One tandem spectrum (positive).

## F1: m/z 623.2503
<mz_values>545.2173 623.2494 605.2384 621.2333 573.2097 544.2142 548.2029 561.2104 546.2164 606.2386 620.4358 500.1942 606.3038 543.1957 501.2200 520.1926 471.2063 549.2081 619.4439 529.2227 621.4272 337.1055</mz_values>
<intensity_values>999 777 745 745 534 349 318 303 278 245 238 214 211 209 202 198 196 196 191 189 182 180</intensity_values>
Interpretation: C32H39ClF3N2O5+ fits the precursor and fragments; [M+H]+ of C32H38ClF3N2O5. Structure not assigned. Eluted at 437 s.
Assigned peaks: 529.2227 = C30H33ClF3N2O+ (C2H6O4 lost); 543.1957 = C30H32ClF2NO4+•; 544.2142 = C29H34ClFN2O5+•; 545.2173 = C30H33ClF3N2O2+ (C2H6O3 lost); 546.2164 = C31H34ClF3O3+•; 548.2029 = C29H33ClF2NO5+ (C3H6FN lost); 549.2081 = C29H34ClF2NO5+•; 561.2104 = C30H33ClF3N2O3+ (C2H6O2 lost); 605.2384 = C32H37ClF3N2O4+ (H2O lost); 623.2494 = C32H39ClF3N2O5+ precursor

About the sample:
Study organism: Porites
Mass spectrometer: maXis
Method: maXis QTOF
Data set: Coral Interface Metabolomics
Tags: Coral
Repository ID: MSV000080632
